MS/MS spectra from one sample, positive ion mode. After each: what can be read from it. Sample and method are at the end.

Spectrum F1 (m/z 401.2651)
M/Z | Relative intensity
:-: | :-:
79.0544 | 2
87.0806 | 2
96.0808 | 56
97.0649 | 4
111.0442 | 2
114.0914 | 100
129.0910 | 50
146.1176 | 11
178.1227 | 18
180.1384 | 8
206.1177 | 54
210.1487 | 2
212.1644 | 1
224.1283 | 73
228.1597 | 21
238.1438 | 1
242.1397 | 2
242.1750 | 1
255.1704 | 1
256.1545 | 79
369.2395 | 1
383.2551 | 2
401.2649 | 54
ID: The ion is C20H37N2O6+. Class: Fatty Acyls. (p = 1.00). RT = 6.6 min.
Assigned peaks: m/z 96.0808 C6H10N+; m/z 97.0649 C6H9O+; m/z 114.0914 C6H12NO+; m/z 129.0910 C7H13O2+; m/z 146.1176 C7H16NO2+; m/z 178.1227 C11H16NO+; m/z 180.1384 C11H18NO+; m/z 206.1177 C12H16NO2+; m/z 224.1283 C12H18NO3+; m/z 228.1597 C12H22NO3+; m/z 256.1545 C13H22NO4+; m/z 401.2649 precursor

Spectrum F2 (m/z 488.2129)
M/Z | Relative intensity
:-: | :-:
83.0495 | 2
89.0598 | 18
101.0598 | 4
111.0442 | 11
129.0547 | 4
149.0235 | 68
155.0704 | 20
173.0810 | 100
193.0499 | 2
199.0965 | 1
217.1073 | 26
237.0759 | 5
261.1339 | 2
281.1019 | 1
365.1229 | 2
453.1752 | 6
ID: C22H34NO11+; most likely C22H30O11 as [M+NH4]+. No structure assigned. Class: Carboxylic acids and derivatives. (p = 0.98). RT = 6.6 min.
Assigned peaks: m/z 89.0598 C4H9O2+; m/z 111.0442 C6H7O2+; m/z 129.0547 C6H9O3+; m/z 149.0235 C8H5O3+; m/z 155.0704 C8H11O3+; m/z 173.0810 C8H13O4+; m/z 217.1073 C10H17O5+; m/z 237.0759 C12H13O5+; m/z 453.1752 C22H29O10+ (loss of H2O + NH3)

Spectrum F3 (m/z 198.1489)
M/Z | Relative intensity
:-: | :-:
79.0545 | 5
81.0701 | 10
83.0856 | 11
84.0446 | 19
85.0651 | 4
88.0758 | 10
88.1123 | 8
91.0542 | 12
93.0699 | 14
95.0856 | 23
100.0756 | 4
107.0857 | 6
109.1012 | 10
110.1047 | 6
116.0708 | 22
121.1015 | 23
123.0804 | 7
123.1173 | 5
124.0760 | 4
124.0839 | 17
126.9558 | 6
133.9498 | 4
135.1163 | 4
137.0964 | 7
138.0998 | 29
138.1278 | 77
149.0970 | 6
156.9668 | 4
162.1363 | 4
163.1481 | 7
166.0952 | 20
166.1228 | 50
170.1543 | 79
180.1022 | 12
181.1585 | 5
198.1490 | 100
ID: The ion is C11H20NO2+. (p = 0.99). RT = 6.6 min.
Assigned peaks: m/z 79.0545 C6H7+; m/z 81.0701 C6H9+; m/z 83.0856 C6H11+; m/z 84.0446 C4H6NO+; m/z 85.0651 C5H9O+; m/z 88.0758 C4H10NO+; m/z 88.1123 C5H14N+; m/z 91.0542 C7H7+; m/z 93.0699 C7H9+; m/z 95.0856 C7H11+; m/z 100.0756 C5H10NO+ (loss of C6H10O); m/z 107.0857 C8H11+ (loss of C3H9NO2); m/z 109.1012 C8H13+ (loss of C3H7NO2); m/z 116.0708 C5H10NO2+ (loss of C6H10); m/z 121.1015 C9H13+ (loss of C2H7NO2); m/z 123.0804 C8H11O+ (loss of C3H9NO); m/z 123.1173 C9H15+ (loss of C2H5NO2); m/z 124.0760 C7H10NO+ (loss of C4H10O); m/z 135.1163 C10H15+ (loss of CH5NO2); m/z 137.0964 C9H13O+ (loss of C2H7NO); m/z 138.1278 C9H16N+ (loss of C2H4O2); m/z 149.0970 C10H13O+ (loss of CH7NO); m/z 166.1228 C10H16NO+ (loss of CH4O); m/z 170.1543 C10H20NO+ (loss of CO); m/z 198.1490 precursor

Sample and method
Source given for the study: environmental samples
Instrument: Q Exactive
Setting: coral reef
Material: reef water dissolved organic matter
Dataset: Moorea2021 Diel PearlJam Recharge
MassIVE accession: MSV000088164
